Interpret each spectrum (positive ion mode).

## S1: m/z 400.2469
tall (above 50% of base peak): 201.163 [C15H21+] | medium (15-50%): 105.070 [C8H9+] / 107.085 [C8H11+] / 145.101 [C11H13+] / 178.086 [C10H12NO2+] / 196.096 [C10H14NO3+] / 200.091 / 382.274 / 400.246 [C24H34NO4+ (precursor)] | short (below 15%): 79.054 [C6H7+] / 81.070 [C6H9+] / 84.044 [C4H6NO+] / 93.070 [C7H9+] / 95.085 [C7H11+] / 119.085 [C9H11+] / 152.034 [C7H6NO3+] / 156.102 / 159.116 [C12H15+] / 163.148 [C12H19+] / 188.055 / 202.167 / 382.235
Interpretation: Formula C24H33NO4, ion [M+H]+. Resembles Altersetin (N1=C(O)C(=C(O)C2(C)C(C=CC=CC)C=CC3CC(C)CCC32)C(=O)C1C(C)O) but not peak for peak; possibly an isomer. Could also be CC=CC=CC1C=CC2CC(C)CCC2C1(C)C(=O)c1c(O)[nH]c(C(C)O)c1O. Belongs to Pyrrolines. Retention time: 8.3 min.

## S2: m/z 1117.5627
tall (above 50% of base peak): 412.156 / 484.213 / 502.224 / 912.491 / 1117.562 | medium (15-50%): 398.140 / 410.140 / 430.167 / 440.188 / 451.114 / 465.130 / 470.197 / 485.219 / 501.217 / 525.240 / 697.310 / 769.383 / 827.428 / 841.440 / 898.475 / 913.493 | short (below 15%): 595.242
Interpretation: Unknown. Retention time: 8.4 min.

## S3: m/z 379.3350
tall (above 50% of base peak): 69.070 [C5H9+] | medium (15-50%): 57.070 [C4H9+] / 81.070 [C6H9+] / 83.085 [C6H11+] / 145.101 [C11H13+] / 159.116 [C12H15+] / 379.336 [C28H43+ (precursor)] | short (below 15%): 67.054 [C5H7+] / 91.054 [C7H7+] / 93.070 [C7H9+] / 95.085 [C7H11+] / 107.085 [C8H11+] / 109.101 [C8H13+] / 121.101 [C9H13+] / 123.117 [C9H15+] / 125.132 [C9H17+] / 132.080 / 133.101 [C10H13+] / 147.116 [C11H15+] / 157.101 [C12H13+] / 199.148 [C15H19+] / 253.194 [C19H25+]
Interpretation: Ion formula C28H43+; adduct and structure open. Likely class: Steroids and steroid derivatives. Estimated probability 1.00. Retention time: 8.4 min.
Structure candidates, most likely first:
0.26 Ergosterol, CC(C)C(C)C=CC(C)C1CCC2C3=CC=C4CC(O)CCC4(C)C3CCC21C as [M+H-H2O]+
0.08 CC(C)C(C)C=CC(C)C1CCC2C3C(O)C=C4CC(O)CCC4(C)C3CCC12C as [M+H-2H2O]+
0.04 CC1=C(C=CC2=CCCC3(C)C2CCC3C(C)C=CC(C)C(C)C)CC(O)CC1 as [M+H-H2O]+
0.03 ergosta-7,22-diene-3beta,6beta-diol, CC(C)C(C)C=CC(C)C1CCC2C3=CC(O)C4CC(O)CCC4(C)C3CCC21C as [M+H-2H2O]+
0.59 something else

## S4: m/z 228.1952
tall (above 50% of base peak): 95.085 [C7H11+] / 109.101 [C8H13+] / 175.148 [C13H19+ (loss of 2 H2O + NH3)] | medium (15-50%): 67.054 [C5H7+] / 69.070 [C5H9+] / 81.070 [C6H9+] / 83.085 [C6H11+] / 97.101 [C7H13+] / 119.085 [C9H11+] / 133.101 [C10H13+ (loss of C3H13NO2)] / 163.964 / 193.158 [C13H21O+ (loss of H2O + NH3)] | short (below 15%): 55.054 [C4H7+] / 93.070 [C7H9+] / 97.065 [C6H9O+] / 111.080 [C7H11O+] / 137.096 / 147.116 [C11H15+ (loss of C2H11NO2)] / 151.148 [C11H19+ (loss of C2H7NO2)] / 186.981 / 211.169 [C13H23O2+ (loss of NH3)] / 228.195 [C13H26NO2+ (precursor)]
Interpretation: Ion formula C13H26NO2+; adduct and structure open. Likely class: Fatty Acyls. Estimated probability 1.00. Retention time: 8.4 min.

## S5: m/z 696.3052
tall (above 50% of base peak): 412.156 / 463.114 / 465.130 / 607.245 [C32H34F3N6OS+ (loss of C2H7N3O)] / 625.255 [C32H36F3N6O2S+ (loss of C2H5N3)] / 696.303 [C34H41F3N9O2S+ (precursor)] | medium (15-50%): 239.995 / 268.026 / 286.037 / 435.083 / 440.187 / 454.133 / 464.122 / 481.125 [C23H19F2N6O2S+] / 482.198 [C28H25FN5O2+] / 483.205 / 577.197 [C30H28F3N6OS+] / 608.249 / 626.258 / 635.277 / 653.287 / 678.291 [C34H39F3N9OS+ (loss of H2O)]
Interpretation: C34H41F3N9O2S+ fits the precursor and fragments; [M+H]+ of C34H40F3N9O2S. Structure not assigned. Retention time: 8.4 min.

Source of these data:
Organism: Alternaria
Instrument: Q Exactive
Extract: ethyl acetate
Method: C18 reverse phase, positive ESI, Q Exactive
Material: fungal culture extract
Time: 3 weeks
Study: Chemical and Genetic Fungal Diversity
